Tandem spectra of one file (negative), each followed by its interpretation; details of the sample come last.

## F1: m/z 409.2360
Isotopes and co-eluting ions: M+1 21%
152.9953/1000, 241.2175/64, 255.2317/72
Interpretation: [M-H]- of LPA 16:0, C19H39O7P. Retention 7.7 min. Collision energy 30.
Annotated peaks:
152.9953 C3H6O5P-
241.2175 C15H29O2-
255.2317 C16H31O2-

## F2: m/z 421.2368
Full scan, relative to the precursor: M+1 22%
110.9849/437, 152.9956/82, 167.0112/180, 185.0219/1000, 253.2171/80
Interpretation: C20H38O7P-; most likely C20H39O7P as [M-H]-. No structure assigned. Likely class: Glycerophospholipids. Retention 8.2 min. Collision energy 30.
Structure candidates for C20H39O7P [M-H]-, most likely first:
CCCCCCC=CCCCCCCCC(=O)OCC(O)COP(=O)(O)OC (in silico): 0.17
not listed: 0.83
Annotated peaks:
110.9849 CH4O4P-
152.9956 C3H6O5P-
167.0112 C4H8O5P-
185.0219 C4H10O6P-
253.2171 C16H29O2-

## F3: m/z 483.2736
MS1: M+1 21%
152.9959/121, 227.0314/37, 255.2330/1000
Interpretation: Fragments are those of a lysophosphatidylglycerol. Mass fits LPG 16:0, C22H45O9P, as [M-H]-. Retention 7.9 min. Collision energy 30.
Annotated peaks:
152.9959 C3H6O5P-
255.2330 C16H31O2-

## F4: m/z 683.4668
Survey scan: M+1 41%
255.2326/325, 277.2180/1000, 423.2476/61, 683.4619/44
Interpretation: C38H68O8P-; most likely C38H69O8P as [M-H]-. No structure assigned. Likely class: Glycerophospholipids. Retention 9.3 min. Collision energy 30.
Structure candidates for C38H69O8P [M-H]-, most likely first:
CCCCCC=CCC=CCC=CCCCCC(=O)OC(COC(=O)CCCCCCCCCCCCCCC)COP(=O)(O)OC (in silico): 0.10
CCC=CCC=CCC=CCCCCCCCC(=O)OCC(COP(=O)(O)OC)OC(=O)CCCCCCCCCCCCCCC (in silico): 0.07
not listed: 0.83
Annotated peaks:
255.2326 C16H31O2-
277.2180 C18H29O2-
683.4619 C38H68O8P- precursor

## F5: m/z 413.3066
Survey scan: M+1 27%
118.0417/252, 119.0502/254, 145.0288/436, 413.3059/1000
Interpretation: C27H41O3-; most likely C27H42O3 as [M-H]-. No structure assigned. Likely class: Cinnamic acids and derivatives. Retention 9.7 min. Collision energy 30.
Structure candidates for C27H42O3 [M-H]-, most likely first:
[(Z)-octadec-9-enyl] (E)-3-(4-hydroxyphenyl)prop-2-enoate, CCCCCCCCC=CCCCCCCCCOC(=O)C=Cc1ccc(O)cc1: 0.39
not listed: 0.61
Annotated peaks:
118.0417 C8H6O-•
119.0502 C8H7O-
145.0288 C9H5O2-
413.3059 C27H41O3- precursor

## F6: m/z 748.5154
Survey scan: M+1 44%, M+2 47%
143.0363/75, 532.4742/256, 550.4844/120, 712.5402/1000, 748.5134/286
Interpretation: C40H75ClNO9-; most likely C40H75NO9 as [M+Cl]-. No structure assigned. Likely class: Sphingolipids. Retention 10.6 min. Collision energy 30.
Annotated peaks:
532.4742 C34H62NO3-
550.4844 C34H64NO4-
712.5402 C40H74NO9- (HCl lost)
748.5134 C40H75ClNO9- precursor

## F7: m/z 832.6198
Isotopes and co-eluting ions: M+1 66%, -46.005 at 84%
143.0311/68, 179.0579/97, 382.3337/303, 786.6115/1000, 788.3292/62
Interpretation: Ion formula C45H86NO12-; adduct and structure open. Likely class: Fatty Acyls. Retention 10.2 min. Collision energy 30.
Annotated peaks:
382.3337 C23H44NO3-
786.6115 C44H84NO10- (CH2O2 lost)

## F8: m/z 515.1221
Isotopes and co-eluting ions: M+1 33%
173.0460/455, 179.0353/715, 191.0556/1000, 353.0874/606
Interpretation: Isochlorogenic acid A, O=C(C=Cc1ccc(O)c(O)c1)OC1CC(O)(C(=O)O)CC(OC(=O)C=Cc2ccc(O)c(O)c2)C1O or a close isomer (C25H24O12, [M-H]-). Likely class: Organooxygen compounds. Retention 11.3 min. Collision energy 30.
Structure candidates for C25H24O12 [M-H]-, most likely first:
3,4-di-O-caffeoylquinic acid, O=C(C=Cc1ccc(O)c(O)c1)OC1CC(O)(C(=O)O)CC(O)C1OC(=O)C=Cc1ccc(O)c(O)c1: 0.30
Isochlorogenic acid A, O=C(C=Cc1ccc(O)c(O)c1)OC1CC(O)(C(=O)O)CC(OC(=O)C=Cc2ccc(O)c(O)c2)C1O: 0.05
not listed: 0.65
Annotated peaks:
173.0460 C7H9O5-
179.0353 C9H7O4-
191.0556 C7H11O6-
353.0874 C16H17O9-

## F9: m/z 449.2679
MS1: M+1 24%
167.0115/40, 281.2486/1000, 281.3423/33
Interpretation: C22H42O7P-; most likely C22H43O7P as [M-H]-. No structure assigned. Likely class: Glycerophospholipids. Retention 8.8 min. Collision energy 30.
Structure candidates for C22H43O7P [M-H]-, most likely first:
CCCCCCCCC=CCCCCCCCC(=O)OCC(O)COP(=O)(O)OC: 0.47
CCCCCCCCC=CCCCCCCCC(=O)OC(CO)COP(=O)(O)OC: 0.17
(2-methoxy-3-phosphonooxypropyl) (Z)-octadec-9-enoate, CCCCCCCCC=CCCCCCCCC(=O)OCC(COP(=O)(O)O)OC: 0.04
not listed: 0.32
Annotated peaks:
167.0115 C4H8O5P-
281.2486 C18H33O2-

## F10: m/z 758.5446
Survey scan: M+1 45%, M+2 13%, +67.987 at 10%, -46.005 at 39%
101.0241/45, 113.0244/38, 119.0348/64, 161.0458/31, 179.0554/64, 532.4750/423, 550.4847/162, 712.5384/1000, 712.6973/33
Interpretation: Ion formula C41H76NO11-; adduct and structure open. Likely class: Sphingolipids. Retention 10.6 min. Collision energy 30.
Annotated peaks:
101.0241 C4H5O3-
119.0348 C4H7O4-
179.0554 C6H11O6-
532.4750 C34H62NO3-
550.4847 C34H64NO4-
712.5384 C40H74NO9- (CH2O2 lost)

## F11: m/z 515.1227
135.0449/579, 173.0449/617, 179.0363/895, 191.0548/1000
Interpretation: Isochlorogenic acid A, O=C(C=Cc1ccc(O)c(O)c1)OC1CC(O)(C(=O)O)CC(OC(=O)C=Cc2ccc(O)c(O)c2)C1O or a close isomer (C25H24O12, [M-H]-). Likely class: Organooxygen compounds. Retention 10.5 min. Collision energy 30.
Structure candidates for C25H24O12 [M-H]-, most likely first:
3,4-di-O-caffeoylquinic acid, O=C(C=Cc1ccc(O)c(O)c1)OC1CC(O)(C(=O)O)CC(O)C1OC(=O)C=Cc1ccc(O)c(O)c1: 0.30
Isochlorogenic acid A, O=C(C=Cc1ccc(O)c(O)c1)OC1CC(O)(C(=O)O)CC(OC(=O)C=Cc2ccc(O)c(O)c2)C1O: 0.05
not listed: 0.65
Annotated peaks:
135.0449 C8H7O2-
173.0449 C7H9O5-
191.0548 C7H11O6-

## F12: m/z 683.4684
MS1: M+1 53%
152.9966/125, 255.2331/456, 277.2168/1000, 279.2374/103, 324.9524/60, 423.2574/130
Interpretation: C38H68O8P-; most likely C38H69O8P as [M-H]-. No structure assigned. Likely class: Glycerophospholipids. Retention 9.8 min. Collision energy 30.
Structure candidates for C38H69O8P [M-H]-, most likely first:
CCCCCC=CCC=CCC=CCCCCC(=O)OC(COC(=O)CCCCCCCCCCCCCCC)COP(=O)(O)OC (in silico): 0.10
CCC=CCC=CCC=CCCCCCCCC(=O)OCC(COP(=O)(O)OC)OC(=O)CCCCCCCCCCCCCCC (in silico): 0.07
not listed: 0.83
Annotated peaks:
152.9966 C3H6O5P-
255.2331 C16H31O2-
277.2168 C18H29O2-

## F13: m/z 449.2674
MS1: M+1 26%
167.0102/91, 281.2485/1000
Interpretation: C22H42O7P-; most likely C22H43O7P as [M-H]-. No structure assigned. Retention 8.9 min. Collision energy 30.
Structure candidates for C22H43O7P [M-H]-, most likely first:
CCCCCCCCC=CCCCCCCCC(=O)OCC(O)COP(=O)(O)OC: 0.47
CCCCCCCCC=CCCCCCCCC(=O)OC(CO)COP(=O)(O)OC: 0.17
(2-methoxy-3-phosphonooxypropyl) (Z)-octadec-9-enoate, CCCCCCCCC=CCCCCCCCC(=O)OCC(COP(=O)(O)O)OC: 0.04
not listed: 0.32
Annotated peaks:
167.0102 C4H8O5P-
281.2485 C18H33O2-

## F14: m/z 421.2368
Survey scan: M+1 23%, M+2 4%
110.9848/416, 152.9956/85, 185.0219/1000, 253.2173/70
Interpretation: C20H38O7P-; most likely C20H39O7P as [M-H]-. No structure assigned. Likely class: Glycerophospholipids. Retention 7.8 min. Collision energy 30.
Structure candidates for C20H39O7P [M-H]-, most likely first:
CCCCCCC=CCCCCCCCC(=O)OCC(O)COP(=O)(O)OC (in silico): 0.17
not listed: 0.83
Annotated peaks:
110.9848 CH4O4P-
152.9956 C3H6O5P-
185.0219 C4H10O6P-
253.2173 C16H29O2-

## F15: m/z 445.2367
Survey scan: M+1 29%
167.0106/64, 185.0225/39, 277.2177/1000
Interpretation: C22H38O7P-; most likely C22H39O7P as [M-H]-. No structure assigned. Likely class: Glycerophospholipids. Retention 7.8 min. Collision energy 30.
Structure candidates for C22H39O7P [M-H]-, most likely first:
CCC=CCC=CCC=CCCCCCCCC(=O)OCC(O)COP(=O)(O)OC (in silico): 0.13
CCC=CCC=CCC=CCCCCCCCC(=O)OC(CO)COP(=O)(O)OC (in silico): 0.04
not listed: 0.83
Annotated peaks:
167.0106 C4H8O5P-
277.2177 C18H29O2-

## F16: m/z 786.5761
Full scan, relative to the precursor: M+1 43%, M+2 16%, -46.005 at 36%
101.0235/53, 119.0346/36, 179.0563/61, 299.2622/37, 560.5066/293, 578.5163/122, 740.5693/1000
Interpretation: Ion formula C43H80NO11-; adduct and structure open. Likely class: Sphingolipids. Retention 8.7 min. Collision energy 30.
Annotated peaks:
101.0235 C4H5O3-
179.0563 C6H11O6-
560.5066 C36H66NO3-
578.5163 C36H68NO4-
740.5693 C42H78NO9- (CH2O2 lost)

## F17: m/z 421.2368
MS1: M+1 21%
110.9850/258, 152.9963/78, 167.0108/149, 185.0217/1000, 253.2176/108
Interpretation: C20H38O7P-; most likely C20H39O7P as [M-H]-. No structure assigned. Likely class: Glycerophospholipids. Retention 8.4 min. Collision energy 30.
Structure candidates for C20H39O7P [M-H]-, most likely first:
CCCCCCC=CCCCCCCCC(=O)OCC(O)COP(=O)(O)OC (in silico): 0.17
not listed: 0.83
Annotated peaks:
110.9850 CH4O4P-
152.9963 C3H6O5P-
167.0108 C4H8O5P-
185.0217 C4H10O6P-
253.2176 C16H29O2-

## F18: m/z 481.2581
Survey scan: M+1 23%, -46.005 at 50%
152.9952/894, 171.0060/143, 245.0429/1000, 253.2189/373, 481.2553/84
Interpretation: Ion formula C22H42O9P-; adduct and structure open. Likely class: Glycerophospholipids. Retention 7.8 min. Collision energy 30.
Annotated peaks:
152.9952 C3H6O5P-
171.0060 C3H8O6P-
245.0429 C6H14O8P-
481.2553 C22H42O9P- precursor

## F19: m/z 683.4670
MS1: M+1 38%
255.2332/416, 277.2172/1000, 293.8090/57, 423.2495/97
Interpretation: C38H68O8P-; most likely C38H69O8P as [M-H]-. No structure assigned. Likely class: Glycerophospholipids. Retention 9.6 min. Collision energy 30.
Structure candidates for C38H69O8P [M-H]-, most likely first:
CCCCCC=CCC=CCC=CCCCCC(=O)OC(COC(=O)CCCCCCCCCCCCCCC)COP(=O)(O)OC (in silico): 0.10
CCC=CCC=CCC=CCCCCCCCC(=O)OCC(COP(=O)(O)OC)OC(=O)CCCCCCCCCCCCCCC (in silico): 0.07
not listed: 0.83
Annotated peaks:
255.2332 C16H31O2-
277.2172 C18H29O2-
423.2495 C20H40O7P-

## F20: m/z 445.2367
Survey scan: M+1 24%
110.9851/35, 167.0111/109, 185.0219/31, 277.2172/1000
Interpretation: C22H38O7P-; most likely C22H39O7P as [M-H]-. No structure assigned. Retention 7.7 min. Collision energy 30.
Structure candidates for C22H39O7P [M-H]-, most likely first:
CCC=CCC=CCC=CCCCCCCCC(=O)OCC(O)COP(=O)(O)OC (in silico): 0.13
CCC=CCC=CCC=CCCCCCCCC(=O)OC(CO)COP(=O)(O)OC (in silico): 0.04
not listed: 0.83
Annotated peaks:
167.0111 C4H8O5P-
277.2172 C18H29O2-

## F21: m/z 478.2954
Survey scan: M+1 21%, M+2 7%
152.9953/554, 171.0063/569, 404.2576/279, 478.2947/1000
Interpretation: Ion formula C23H45NO7P-; adduct and structure open. Retention 7.9 min. Collision energy 30.
Annotated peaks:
152.9953 C3H6O5P-
171.0063 C3H8O6P-
404.2576 C20H39NO5P- (C3H6O2 lost)
478.2947 C23H45NO7P- precursor

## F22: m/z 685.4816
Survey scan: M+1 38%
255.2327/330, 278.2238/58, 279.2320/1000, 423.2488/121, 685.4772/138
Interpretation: CCCCCC=CCC=CCCCCCCCC(=O)OC(COC(=O)CCCCCCCCCCCCCCC)COP(=O)(O)OC or a close isomer (C38H71O8P, [M-H]-). Likely class: Glycerophospholipids. Retention 9.5 min. Collision energy 30.
Structure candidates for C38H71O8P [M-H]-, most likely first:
CCCCCC=CCC=CCCCCCCCC(=O)OC(COC(=O)CCCCCCCCCCCCCCC)COP(=O)(O)OC: 0.16
CCCCCCCC=CCCCCCCCC(=O)OCC(COP(=O)(O)OC)OC(=O)CCCCCCCC=CCCCCCCC: 0.05
CCCCCCC=CCC=CCCCCCCCC(=O)OC(COC(=O)CCCCCCCCCCCCCC)COP(=O)(O)OC: 0.04
CCCCCC=CCC=CCCCCCCCC(=O)OCC(COP(=O)(O)OC)OC(=O)CCCCCCCCCCCCCCC (in silico): 0.03
not listed: 0.72
Annotated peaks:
255.2327 C16H31O2-
279.2320 C18H31O2-
423.2488 C20H40O7P-
685.4772 C38H70O8P- precursor

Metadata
Organism: Ipomoea batatas
Instrument: Shimadzu LCMS-9030
Strain: Jane
Method: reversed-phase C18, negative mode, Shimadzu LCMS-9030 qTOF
Extract: 80% methanol
Material: leaves
Sample: number: 1
Project: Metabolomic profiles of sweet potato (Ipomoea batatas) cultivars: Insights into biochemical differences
